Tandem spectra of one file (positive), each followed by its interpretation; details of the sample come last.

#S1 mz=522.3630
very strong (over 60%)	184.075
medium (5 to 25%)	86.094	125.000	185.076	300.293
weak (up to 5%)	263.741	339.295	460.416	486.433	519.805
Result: Ion formula C26H53NO7P+; adduct and structure open. Likely class: Glycerophospholipids. Estimated probability 1.00. RT 322 s.
Peak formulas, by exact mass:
m/z 125.000 C2H6O4P+

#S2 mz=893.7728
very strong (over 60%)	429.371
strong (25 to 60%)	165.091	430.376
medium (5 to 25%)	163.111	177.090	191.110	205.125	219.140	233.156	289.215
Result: Ion formula C58H101O6+; adduct and structure open. Estimated probability 0.97. RT 512 s.
Possible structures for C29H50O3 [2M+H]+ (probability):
0.30 Tocopherylquinone, CC1=C(C)C(=O)C(CCC(C)(O)CCCC(C)CCCC(C)CCCC(C)C)=C(C)C1=O
0.11 Cc1c(C)c2c(c(C)c1O)CCC(C)(CCCC(C)CCCC(C)CCCC(C)(C)O)O2
0.06 Cc1c(C)c2c(c(C)c1O)CCC(C)(CCCC(C)CCCC(C)CCC(O)C(C)C)O2
0.03 13-hydroxy-alpha-tocopherol, Cc1c(C)c2c(c(C)c1O)CCC(C)(CCCC(C)CCCC(C)CCCC(C)CO)O2
0.50 none of these
Peak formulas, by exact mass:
m/z 429.371 C29H49O2+
m/z 289.215 C19H29O2+
m/z 233.156 C15H21O2+
m/z 219.140 C14H19O2+
m/z 205.125 C13H17O2+
m/z 177.090 C11H13O2+
m/z 165.091 C10H13O2+
m/z 163.111 C11H15O+

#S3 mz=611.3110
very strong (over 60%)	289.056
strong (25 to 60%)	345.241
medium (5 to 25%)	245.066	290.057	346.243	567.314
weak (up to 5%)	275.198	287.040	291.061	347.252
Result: Likely formula C29H48O12 ([M+Na]+, ion C29H48NaO12+). Likely class: Prenol lipids. Estimated probability 0.96. RT 198 s.
Peak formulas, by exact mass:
m/z 567.314 C28H48NaO10+ (loss of CO2)
m/z 347.252 C20H36NaO3+

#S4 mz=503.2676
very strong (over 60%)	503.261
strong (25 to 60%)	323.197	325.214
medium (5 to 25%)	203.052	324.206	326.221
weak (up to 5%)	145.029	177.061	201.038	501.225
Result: Likely formula C26H40O8 ([M+Na]+, ion C26H40NaO8+). Estimated probability 0.92. RT 240 s.
Peak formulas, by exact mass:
m/z 503.261 precursor
m/z 323.197 C20H28NaO2+
m/z 203.052 C6H12NaO6+
m/z 145.029 C9H5O2+

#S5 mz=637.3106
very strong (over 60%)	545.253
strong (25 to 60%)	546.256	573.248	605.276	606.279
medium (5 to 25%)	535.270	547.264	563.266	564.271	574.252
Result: Likely formula C37H40N4O6 ([M+H]+, ion C37H41N4O6+). Likely class: Tetrapyrroles and derivatives. Estimated probability 0.98. RT 466 s.
Possible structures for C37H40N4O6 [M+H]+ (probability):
0.33 C=Cc1c(C)c2cc3[nH]c(cc4nc(c(CC(=O)OC)c5nc(cc1[nH]2)C(C)=C5C(=O)OC)C(CCC(=O)OC)C4C)c(C)c3C=C
0.03 C=Cc1cc2cc3[nH]c(cc4nc(cc5nc(cc1[nH]2)C(C)=C5CCC(=O)OC)C(CCC(=O)OC)=C4C)c(C)c3CCC(=O)OC
0.64 none of these
Peak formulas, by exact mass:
m/z 605.276 C36H37N4O5+ (loss of CH4O)
m/z 573.248 C35H33N4O4+ (loss of C2H8O2)
m/z 564.271 C36H38NO5+ (loss of CH3N3O)
m/z 563.266 C34H35N4O4+ (loss of C3H6O2)
m/z 547.264 C35H35N2O4+ (loss of C2H6N2O2)
m/z 545.253 C34H33N4O3+ (loss of C3H8O3)
m/z 535.270 C33H35N4O3+

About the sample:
Organisms in the study include: Solanum lycopersicum, Capsicum annuum, Solanum umbelliferum
Instrument: micrOTOF-Q II
Preparation in this study: Tissue extracted in 2:2:1 ethyl acetate:methanol:water with bead beating, dried, resuspended in 9:1 methanol:water; Agilent 1290 UHPLC, C18 Kinetex column, Bruker QTOF ESI positive, DDA.
Study design: Untargeted LC-MS/MS metabolomics of dissected aerial tissues of nightshade plants (tomato, pepper, bluewitch nightshade) to map metabolite distribution across plant parts for 3D ion maps. Tissue types such as leaf, stem, flower and fruit are compared.
Extract: ethyl acetate:methanol:water 2:2:1
Material: stem
Title: 3D Nightshades MTQ
Tags: Plant, Metabolomics, Untargeted Metabolomics, GNPS, Nightshade
Repository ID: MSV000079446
